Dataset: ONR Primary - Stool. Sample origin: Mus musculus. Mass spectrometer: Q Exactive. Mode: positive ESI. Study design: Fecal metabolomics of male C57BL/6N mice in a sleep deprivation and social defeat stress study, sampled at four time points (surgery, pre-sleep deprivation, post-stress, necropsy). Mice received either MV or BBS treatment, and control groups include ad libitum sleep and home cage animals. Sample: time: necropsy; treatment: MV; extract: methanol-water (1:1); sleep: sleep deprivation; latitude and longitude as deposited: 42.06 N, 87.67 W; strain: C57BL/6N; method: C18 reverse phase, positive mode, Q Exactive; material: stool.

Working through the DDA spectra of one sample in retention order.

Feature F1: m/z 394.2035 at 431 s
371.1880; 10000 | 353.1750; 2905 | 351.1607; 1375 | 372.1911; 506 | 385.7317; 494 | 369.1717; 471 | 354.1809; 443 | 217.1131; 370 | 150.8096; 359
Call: No confident match or formula.

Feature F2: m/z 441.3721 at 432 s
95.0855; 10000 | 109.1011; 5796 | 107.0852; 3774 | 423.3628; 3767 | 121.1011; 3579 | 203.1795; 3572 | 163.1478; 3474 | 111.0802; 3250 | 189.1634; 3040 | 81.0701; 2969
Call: Composition C30H49O2+; not identified further. Class: Prenol lipids. (p = 1.00).
Fragment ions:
- 81.0701 C6H9+
- 95.0855 C7H11+
- 107.0852 C8H11+
- 109.1011 C8H13+
- 111.0802 C7H11O+
- 121.1011 C9H13+
- 163.1478 C12H19+
- 189.1634 C14H21+
- 203.1795 C15H23+
- 423.3628 C30H47O+ (H2O lost)

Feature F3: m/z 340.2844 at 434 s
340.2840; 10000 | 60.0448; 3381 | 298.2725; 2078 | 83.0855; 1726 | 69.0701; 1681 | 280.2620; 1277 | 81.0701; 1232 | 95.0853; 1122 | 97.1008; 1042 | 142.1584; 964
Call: Ion C20H38NO3+, likely [M+H]+ of C20H37NO3; structure open. (p = 0.78).
Fragment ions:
- 60.0448 C2H6NO+
- 69.0701 C5H9+
- 81.0701 C6H9+
- 83.0855 C6H11+
- 95.0853 C7H11+
- 97.1008 C7H13+
- 142.1584 C9H20N+
- 280.2620 C18H34NO+ (C2H4O2 lost)
- 298.2725 C18H36NO2+ (C2H2O lost)
- 340.2840 precursor

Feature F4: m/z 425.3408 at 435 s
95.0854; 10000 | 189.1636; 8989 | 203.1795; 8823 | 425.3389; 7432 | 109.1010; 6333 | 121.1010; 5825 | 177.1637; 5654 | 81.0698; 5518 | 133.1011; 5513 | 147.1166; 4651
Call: Composition C29H45O2+; not identified further. (p = 1.00).
Fragment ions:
- 81.0698 C6H9+
- 95.0854 C7H11+
- 109.1010 C8H13+
- 121.1010 C9H13+
- 133.1011 C10H13+
- 147.1166 C11H15+
- 177.1637 C13H21+
- 189.1636 C14H21+
- 203.1795 C15H23+
- 425.3389 precursor

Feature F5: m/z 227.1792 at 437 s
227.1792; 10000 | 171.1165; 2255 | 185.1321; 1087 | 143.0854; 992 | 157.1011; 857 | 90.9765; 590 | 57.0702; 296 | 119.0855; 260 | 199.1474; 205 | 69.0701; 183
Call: Composition C17H23+; not identified further. (p = 1.00).
Fragment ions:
- 57.0702 C4H9+
- 69.0701 C5H9+
- 119.0855 C9H11+
- 143.0854 C11H11+ (C6H12 lost)
- 157.1011 C12H13+ (C5H10 lost)
- 171.1165 C13H15+ (C4H8 lost)
- 185.1321 C14H17+ (C3H6 lost)
- 199.1474 C15H19+ (C2H4 lost)
- 227.1792 precursor

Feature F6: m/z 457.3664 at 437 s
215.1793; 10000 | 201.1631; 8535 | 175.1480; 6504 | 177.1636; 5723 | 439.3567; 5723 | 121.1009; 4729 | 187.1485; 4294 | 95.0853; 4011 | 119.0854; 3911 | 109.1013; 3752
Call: Ion C30H49O3+, likely [M+H]+ of C30H48O3; structure open. Class: Prenol lipids. (p = 0.75).
Fragment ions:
- 95.0853 C7H11+
- 109.1013 C8H13+
- 119.0854 C9H11+
- 121.1009 C9H13+
- 175.1480 C13H19+
- 177.1636 C13H21+
- 187.1485 C14H19+
- 201.1631 C15H21+
- 215.1793 C16H23+
- 439.3567 C30H47O2+ (H2O lost)

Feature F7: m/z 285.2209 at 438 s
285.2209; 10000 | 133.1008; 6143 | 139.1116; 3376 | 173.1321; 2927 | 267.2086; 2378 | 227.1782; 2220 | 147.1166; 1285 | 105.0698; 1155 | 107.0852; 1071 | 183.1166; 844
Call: Composition C20H29O+; not identified further. (p = 1.00).
Fragment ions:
- 105.0698 C8H9+
- 107.0852 C8H11+
- 133.1008 C10H13+
- 139.1116 C9H15O+
- 147.1166 C11H15+
- 173.1321 C13H17+
- 183.1166 C14H15+
- 285.2209 precursor

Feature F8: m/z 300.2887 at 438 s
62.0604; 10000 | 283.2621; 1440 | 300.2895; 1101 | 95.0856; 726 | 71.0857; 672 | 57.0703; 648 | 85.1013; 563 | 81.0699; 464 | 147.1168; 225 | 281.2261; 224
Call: Palmitoylethanolamide, C18H37NO2, [M+H]+, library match (level 2). SMILES C(CCC)CCCCCCCCCCCC(=O)NCCO The spectrum does not place double bonds or branches.
Fragment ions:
- 57.0703 C4H9+
- 62.0604 C2H8NO+
- 71.0857 C5H11+
- 81.0699 C6H9+
- 85.1013 C6H13+
- 95.0856 C7H11+
- 283.2621 C18H35O2+ (NH3 lost)
- 300.2895 precursor

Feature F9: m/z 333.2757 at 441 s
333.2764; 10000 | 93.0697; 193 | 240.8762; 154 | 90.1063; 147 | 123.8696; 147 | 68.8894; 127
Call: No confident match or formula.

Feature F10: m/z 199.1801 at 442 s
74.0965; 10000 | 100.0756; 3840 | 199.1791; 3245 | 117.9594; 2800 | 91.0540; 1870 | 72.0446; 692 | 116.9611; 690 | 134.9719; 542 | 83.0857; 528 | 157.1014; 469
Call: Ion C11H23N2O+, likely [M+H]+ of C11H22N2O; structure open. Class: Organic carbonic acids and derivatives. (p = 0.92).
Fragment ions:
- 72.0446 C3H6NO+
- 74.0965 C4H12N+
- 83.0857 C6H11+
- 91.0540 C7H7+
- 100.0756 C5H10NO+ (C6H13N lost)
- 199.1791 precursor
Ranked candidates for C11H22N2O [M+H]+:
- 3-cyclohexyl-1,1-diethylurea, CCN(CC)C(=O)NC1CCCCC1, p=0.20
- none of these, p=0.80

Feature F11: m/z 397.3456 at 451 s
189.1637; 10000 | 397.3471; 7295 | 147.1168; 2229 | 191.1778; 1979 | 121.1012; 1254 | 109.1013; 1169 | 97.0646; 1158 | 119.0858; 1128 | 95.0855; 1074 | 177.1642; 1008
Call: Composition C28H45O+; not identified further. (p = 0.97).
Fragment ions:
- 95.0855 C7H11+
- 97.0646 C6H9O+
- 109.1013 C8H13+
- 119.0858 C9H11+
- 121.1012 C9H13+
- 147.1168 C11H15+
- 177.1642 C13H21+
- 189.1637 C14H21+
- 397.3471 precursor

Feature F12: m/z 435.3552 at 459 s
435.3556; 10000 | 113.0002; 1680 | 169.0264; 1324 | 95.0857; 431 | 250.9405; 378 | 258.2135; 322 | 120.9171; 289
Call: No annotation.

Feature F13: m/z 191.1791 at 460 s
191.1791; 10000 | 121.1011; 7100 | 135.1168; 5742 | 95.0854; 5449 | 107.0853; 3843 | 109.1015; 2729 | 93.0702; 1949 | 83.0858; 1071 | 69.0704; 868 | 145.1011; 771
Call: Composition C14H23+; not identified further. (p = 1.00).
Fragment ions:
- 69.0704 C5H9+
- 83.0858 C6H11+
- 93.0702 C7H9+ (C7H14 lost)
- 95.0854 C7H11+ (C7H12 lost)
- 107.0853 C8H11+ (C6H12 lost)
- 109.1015 C8H13+ (C6H10 lost)
- 121.1011 C9H13+ (C5H10 lost)
- 135.1168 C10H15+ (C4H8 lost)
- 191.1791 precursor

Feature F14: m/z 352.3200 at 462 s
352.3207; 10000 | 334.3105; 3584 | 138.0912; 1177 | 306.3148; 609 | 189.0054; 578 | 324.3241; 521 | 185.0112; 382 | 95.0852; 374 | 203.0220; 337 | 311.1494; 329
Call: Composition C22H42NO2+; not identified further. (p = 0.94).
Fragment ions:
- 95.0852 C7H11+
- 138.0912 C8H12NO+
- 306.3148 C21H40N+ (CH2O2 lost)
- 334.3105 C22H40NO+ (H2O lost)
- 352.3207 precursor

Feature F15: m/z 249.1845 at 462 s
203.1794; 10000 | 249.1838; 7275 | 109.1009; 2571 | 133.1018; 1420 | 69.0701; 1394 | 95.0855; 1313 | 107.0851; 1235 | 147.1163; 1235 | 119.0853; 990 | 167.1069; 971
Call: Ion C16H25O2+, likely [M+H]+ of C16H24O2; structure open. (p = 0.90).
Fragment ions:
- 69.0701 C5H9+
- 95.0855 C7H11+
- 107.0851 C8H11+
- 109.1009 C8H13+
- 119.0853 C9H11+
- 133.1018 C10H13+
- 147.1163 C11H15+
- 167.1069 C10H15O2+ (C6H10 lost)
- 203.1794 C15H23+ (CH2O2 lost)
- 249.1838 precursor
Ranked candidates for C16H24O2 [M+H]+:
- CC1(C)CCCC2(C)C3CCOC(=O)C3=CCC12, p=0.06
- CC1=CCC2C(C)(C)CCCC23C(=O)OCCC13, p=0.04
- CC(C)C1CCC2(C)C(C)CC=C3C(=O)OC1C32, p=0.03
- none of these, p=0.87

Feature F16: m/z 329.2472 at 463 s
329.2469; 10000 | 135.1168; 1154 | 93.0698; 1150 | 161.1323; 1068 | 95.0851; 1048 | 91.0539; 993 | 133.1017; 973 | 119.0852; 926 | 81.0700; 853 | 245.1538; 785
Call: Composition C22H33O2+; not identified further. (p = 1.00).
Fragment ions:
- 81.0700 C6H9+
- 91.0539 C7H7+
- 93.0698 C7H9+
- 95.0851 C7H11+
- 119.0852 C9H11+
- 133.1017 C10H13+
- 135.1168 C10H15+
- 161.1323 C12H17+
- 245.1538 C16H21O2+ (C6H12 lost)
- 329.2469 precursor

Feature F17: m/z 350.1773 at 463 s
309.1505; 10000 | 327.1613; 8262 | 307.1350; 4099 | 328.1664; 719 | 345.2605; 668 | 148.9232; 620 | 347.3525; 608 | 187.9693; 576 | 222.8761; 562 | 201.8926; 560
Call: Unassigned.

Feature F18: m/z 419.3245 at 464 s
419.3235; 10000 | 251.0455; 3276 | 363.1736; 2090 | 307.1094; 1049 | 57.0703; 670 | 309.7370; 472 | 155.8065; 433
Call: No annotation.

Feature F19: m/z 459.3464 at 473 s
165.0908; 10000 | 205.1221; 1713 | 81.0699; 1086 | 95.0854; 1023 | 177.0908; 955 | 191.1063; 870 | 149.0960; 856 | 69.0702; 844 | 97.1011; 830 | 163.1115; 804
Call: Composition C29H47O4+; not identified further. Class: Prenol lipids. (p = 1.00).
Fragment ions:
- 69.0702 C5H9+
- 81.0699 C6H9+
- 95.0854 C7H11+
- 97.1011 C7H13+
- 149.0960 C10H13O+
- 163.1115 C11H15O+
- 165.0908 C10H13O2+
- 177.0908 C11H13O2+
- 191.1063 C12H15O2+
- 205.1221 C13H17O2+

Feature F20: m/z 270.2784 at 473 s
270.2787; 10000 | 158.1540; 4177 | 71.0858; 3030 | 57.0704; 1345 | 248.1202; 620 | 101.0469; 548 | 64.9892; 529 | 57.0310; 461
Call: Ion C17H36NO+, likely [M+H]+ of C17H35NO; structure open. (p = 0.96).
Fragment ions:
- 57.0704 C4H9+
- 71.0858 C5H11+
- 158.1540 C9H20NO+
- 270.2787 precursor
Ranked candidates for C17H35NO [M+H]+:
- N,N-bis(2-ethylhexyl)formamide, CCCCC(CC)CN(C=O)CC(CC)CCCC, p=0.28
- N,N-dioctylformamide, CCCCCCCCN(C=O)CCCCCCCC, p=0.06
- N-octylnonanamide, CCCCCCCCNC(=O)CCCCCCCC, p=0.04
- none of these, p=0.62

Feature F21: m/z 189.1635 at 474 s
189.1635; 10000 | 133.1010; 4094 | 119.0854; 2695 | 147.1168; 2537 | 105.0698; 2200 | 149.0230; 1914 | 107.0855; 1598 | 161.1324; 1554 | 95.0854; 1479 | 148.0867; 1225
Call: Composition C14H21+; not identified further. (p = 1.00).
Fragment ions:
- 95.0854 C7H11+ (C7H10 lost)
- 105.0698 C8H9+ (C6H12 lost)
- 107.0855 C8H11+ (C6H10 lost)
- 119.0854 C9H11+ (C5H10 lost)
- 133.1010 C10H13+ (C4H8 lost)
- 147.1168 C11H15+ (C3H6 lost)
- 161.1324 C12H17+ (C2H4 lost)
- 189.1635 precursor

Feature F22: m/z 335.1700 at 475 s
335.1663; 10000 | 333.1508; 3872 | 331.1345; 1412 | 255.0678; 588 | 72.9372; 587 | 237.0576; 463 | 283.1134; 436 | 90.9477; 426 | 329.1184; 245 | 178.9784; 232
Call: No annotation.

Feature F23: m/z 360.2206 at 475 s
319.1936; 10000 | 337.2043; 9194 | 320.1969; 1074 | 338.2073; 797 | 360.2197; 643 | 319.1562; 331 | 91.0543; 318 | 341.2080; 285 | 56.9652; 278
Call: No confident match or formula.

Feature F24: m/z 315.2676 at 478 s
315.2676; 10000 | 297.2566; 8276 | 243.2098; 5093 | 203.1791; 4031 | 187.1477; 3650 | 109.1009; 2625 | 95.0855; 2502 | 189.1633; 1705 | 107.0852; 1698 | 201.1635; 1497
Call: Composition C22H35O+; not identified further. Class: Steroids and steroid derivatives. (p = 1.00).
Fragment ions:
- 95.0855 C7H11+
- 107.0852 C8H11+
- 109.1009 C8H13+
- 187.1477 C14H19+
- 189.1633 C14H21+
- 201.1635 C15H21+
- 203.1791 C15H23+
- 243.2098 C18H27+ (C4H8O lost)
- 297.2566 C22H33+ (H2O lost)
- 315.2676 precursor

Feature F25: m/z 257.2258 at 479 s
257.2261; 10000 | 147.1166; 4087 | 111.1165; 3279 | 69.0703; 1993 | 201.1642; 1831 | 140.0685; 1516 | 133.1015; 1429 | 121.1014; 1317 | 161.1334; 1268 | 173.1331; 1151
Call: Composition C19H29+; not identified further. (p = 1.00).
Fragment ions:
- 69.0703 C5H9+
- 111.1165 C8H15+
- 121.1014 C9H13+
- 133.1015 C10H13+
- 147.1166 C11H15+
- 173.1331 C13H17+ (C6H12 lost)
- 201.1642 C15H21+ (C4H8 lost)
- 257.2261 precursor

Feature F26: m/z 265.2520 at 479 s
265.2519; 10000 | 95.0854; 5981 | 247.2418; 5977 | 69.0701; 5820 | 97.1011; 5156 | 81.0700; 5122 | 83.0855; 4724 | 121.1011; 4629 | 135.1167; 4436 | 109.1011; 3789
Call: Composition C18H33O+; not identified further. Class: Fatty Acyls. (p = 1.00).
Fragment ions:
- 69.0701 C5H9+
- 81.0700 C6H9+
- 83.0855 C6H11+
- 95.0854 C7H11+
- 97.1011 C7H13+
- 109.1011 C8H13+
- 121.1011 C9H13+
- 135.1167 C10H15+
- 247.2418 C18H31+ (H2O lost)
- 265.2519 precursor

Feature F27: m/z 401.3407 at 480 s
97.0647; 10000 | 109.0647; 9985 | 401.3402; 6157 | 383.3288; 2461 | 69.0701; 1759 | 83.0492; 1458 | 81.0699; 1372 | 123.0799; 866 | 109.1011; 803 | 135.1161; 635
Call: Ion C27H45O2+, likely [M+H]+ of C27H44O2; structure open. Class: Steroids and steroid derivatives. (p = 0.98).
Fragment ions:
- 69.0701 C5H9+
- 81.0699 C6H9+
- 83.0492 C5H7O+
- 97.0647 C6H9O+
- 109.0647 C7H9O+
- 109.1011 C8H13+
- 123.0799 C8H11O+
- 135.1161 C10H15+
- 383.3288 C27H43O+ (H2O lost)
- 401.3402 precursor
Ranked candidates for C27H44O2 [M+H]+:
- CC(C)CC(O)CC(C)C1CCC2C3CCC4=CC(=O)CCC4(C)C3CCC12C, p=0.18
- 3-oxocholest-4-en-26-ol, CC(CO)CCCC(C)C1CCC2C3CCC4=CC(=O)CCC4(C)C3CCC12C, p=0.16
- 25-Hydroxycholest-4-en-3-one, CC(CCCC(C)(C)O)C1CCC2C3CCC4=CC(=O)CCC4(C)C3CCC12C, p=0.07
- CC(C)CCC(O)C(C)C1CCC2C3CCC4=CC(=O)CCC4(C)C3CCC12C, p=0.05
- CC(C)C(O)CCC(C)C1CCC2C3CCC4=CC(=O)CCC4(C)C3CCC12C (in silico), p=0.03
- none of these, p=0.51

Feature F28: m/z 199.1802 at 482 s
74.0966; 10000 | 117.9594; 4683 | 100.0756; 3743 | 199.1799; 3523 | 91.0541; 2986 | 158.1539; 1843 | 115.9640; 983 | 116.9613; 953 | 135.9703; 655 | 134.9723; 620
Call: Ion C11H23N2O+, likely [M+H]+ of C11H22N2O; structure open. (p = 0.95).
Fragment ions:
- 74.0966 C4H12N+
- 91.0541 C7H7+
- 100.0756 C5H10NO+ (C6H13N lost)
- 158.1539 C9H20NO+ (C2H3N lost)
- 199.1799 precursor
Ranked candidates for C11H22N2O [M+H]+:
- 3-cyclohexyl-1,1-diethylurea, CCN(CC)C(=O)NC1CCCCC1, p=0.38
- none of these, p=0.62

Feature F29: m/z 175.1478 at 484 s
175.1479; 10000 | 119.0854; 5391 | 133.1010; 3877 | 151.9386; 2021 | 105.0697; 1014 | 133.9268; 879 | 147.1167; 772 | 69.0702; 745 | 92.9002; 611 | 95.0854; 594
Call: Composition C13H19+; not identified further. (p = 1.00).
Fragment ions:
- 69.0702 C5H9+
- 95.0854 C7H11+ (C6H8 lost)
- 105.0697 C8H9+ (C5H10 lost)
- 119.0854 C9H11+ (C4H8 lost)
- 133.1010 C10H13+ (C3H6 lost)
- 147.1167 C11H15+ (C2H4 lost)
- 175.1479 precursor

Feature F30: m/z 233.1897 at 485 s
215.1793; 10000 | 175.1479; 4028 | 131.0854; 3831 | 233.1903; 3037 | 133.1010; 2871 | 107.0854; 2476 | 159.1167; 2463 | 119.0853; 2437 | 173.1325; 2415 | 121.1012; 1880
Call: Composition C16H25O+; not identified further. (p = 1.00).
Fragment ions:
- 107.0854 C8H11+
- 119.0853 C9H11+
- 121.1012 C9H13+
- 131.0854 C10H11+
- 133.1010 C10H13+
- 159.1167 C12H15+ (C4H10O lost)
- 173.1325 C13H17+ (C3H8O lost)
- 175.1479 C13H19+ (C3H6O lost)
- 215.1793 C16H23+ (H2O lost)
- 233.1903 precursor

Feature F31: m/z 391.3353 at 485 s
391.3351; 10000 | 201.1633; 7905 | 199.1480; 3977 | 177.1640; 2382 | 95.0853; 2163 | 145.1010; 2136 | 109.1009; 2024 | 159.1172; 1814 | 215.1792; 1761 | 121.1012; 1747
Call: Composition C29H43+; not identified further. Another ion of the same compound would help confirm this. (p = 0.95).
Fragment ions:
- 95.0853 C7H11+
- 109.1009 C8H13+
- 121.1012 C9H13+
- 145.1010 C11H13+
- 159.1172 C12H15+
- 177.1640 C13H21+
- 199.1480 C15H19+
- 201.1633 C15H21+
- 215.1792 C16H23+
- 391.3351 precursor

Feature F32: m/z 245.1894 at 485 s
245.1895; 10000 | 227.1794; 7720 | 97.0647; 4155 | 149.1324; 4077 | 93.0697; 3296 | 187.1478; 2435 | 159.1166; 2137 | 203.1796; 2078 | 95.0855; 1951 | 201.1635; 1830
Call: Composition C17H25O+; not identified further. (p = 1.00).
Fragment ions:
- 93.0697 C7H9+
- 95.0855 C7H11+
- 97.0647 C6H9O+
- 149.1324 C11H17+ (C6H8O lost)
- 159.1166 C12H15+ (C5H10O lost)
- 187.1478 C14H19+ (C3H6O lost)
- 201.1635 C15H21+ (C2H4O lost)
- 203.1796 C15H23+ (C2H2O lost)
- 227.1794 C17H23+ (H2O lost)
- 245.1895 precursor

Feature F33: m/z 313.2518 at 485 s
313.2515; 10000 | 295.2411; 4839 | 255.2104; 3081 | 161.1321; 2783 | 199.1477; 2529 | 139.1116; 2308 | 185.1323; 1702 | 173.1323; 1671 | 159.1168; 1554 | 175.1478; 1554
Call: Composition C22H33O+; not identified further. (p = 0.98).
Fragment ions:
- 139.1116 C9H15O+
- 159.1168 C12H15+
- 161.1321 C12H17+
- 173.1323 C13H17+
- 175.1478 C13H19+
- 185.1323 C14H17+
- 199.1477 C15H19+
- 255.2104 C19H27+ (C3H6O lost)
- 295.2411 C22H31+ (H2O lost)
- 313.2515 precursor
Ranked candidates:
- CC(C=O)C1CCC2C3=CC=C4CCCCC4(C)C3CCC21C as [M+H]+, p=0.11
- CC(C=O)C1CCC2C3CC=C4CC(O)CCC4(C)C3CCC12C as [M+H-H2O]+, p=0.08
- CC(=O)C1CCC2C3=CC=C4CC(C)CCC4(C)C3CCC12C as [M+H]+, p=0.04
- CC(=O)C1C(C)CC2C3CCC4CC=CCC4(C)C3=CCC21C as [M+H]+, p=0.04
- none of these, p=0.73

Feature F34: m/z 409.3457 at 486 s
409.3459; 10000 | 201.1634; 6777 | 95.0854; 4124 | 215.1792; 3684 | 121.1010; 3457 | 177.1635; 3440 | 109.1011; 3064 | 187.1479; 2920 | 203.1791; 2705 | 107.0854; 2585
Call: Composition C29H45O+; not identified further. (p = 1.00).
Fragment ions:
- 95.0854 C7H11+
- 107.0854 C8H11+
- 109.1011 C8H13+
- 121.1010 C9H13+
- 177.1635 C13H21+
- 187.1479 C14H19+
- 201.1634 C15H21+
- 203.1791 C15H23+
- 215.1792 C16H23+
- 409.3459 precursor

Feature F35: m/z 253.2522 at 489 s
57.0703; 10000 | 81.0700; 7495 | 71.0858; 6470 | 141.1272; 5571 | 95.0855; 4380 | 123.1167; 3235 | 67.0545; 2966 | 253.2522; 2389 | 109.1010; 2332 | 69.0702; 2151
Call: Composition C17H33O+; not identified further. Class: Fatty Acyls. (p = 1.00).
Fragment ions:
- 57.0703 C4H9+
- 67.0545 C5H7+
- 69.0702 C5H9+
- 71.0858 C5H11+
- 81.0700 C6H9+
- 95.0855 C7H11+
- 109.1010 C8H13+
- 123.1167 C9H15+
- 141.1272 C9H17O+
- 253.2522 precursor

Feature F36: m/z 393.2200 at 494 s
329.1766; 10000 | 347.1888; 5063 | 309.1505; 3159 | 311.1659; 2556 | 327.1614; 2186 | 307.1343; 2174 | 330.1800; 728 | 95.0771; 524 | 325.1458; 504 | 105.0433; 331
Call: Not annotated.

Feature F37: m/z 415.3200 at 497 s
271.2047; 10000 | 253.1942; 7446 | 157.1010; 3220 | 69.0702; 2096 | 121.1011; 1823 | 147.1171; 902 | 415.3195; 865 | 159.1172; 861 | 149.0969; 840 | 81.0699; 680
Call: Putatively diosgenin (C27H42O3, [M+H]+): C12CC3OC4(CCC(C)CO4)C(C)C3C1(C)CCC1C2CC=C2CC(O)CCC21C.
Fragment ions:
- 69.0702 C5H9+
- 121.1011 C9H13+
- 147.1171 C11H15+
- 157.1010 C12H13+
- 159.1172 C12H15+
- 253.1942 C19H25+
- 271.2047 C19H27O+
- 415.3195 precursor

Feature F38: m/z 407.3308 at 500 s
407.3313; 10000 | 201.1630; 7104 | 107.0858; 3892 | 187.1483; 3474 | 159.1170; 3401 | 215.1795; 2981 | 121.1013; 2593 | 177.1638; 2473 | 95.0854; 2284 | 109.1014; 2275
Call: Composition C29H43O+; not identified further. (p = 0.97).
Fragment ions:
- 95.0854 C7H11+
- 107.0858 C8H11+
- 109.1014 C8H13+
- 121.1013 C9H13+
- 159.1170 C12H15+
- 177.1638 C13H21+
- 187.1483 C14H19+
- 201.1630 C15H21+
- 215.1795 C16H23+
- 407.3313 precursor
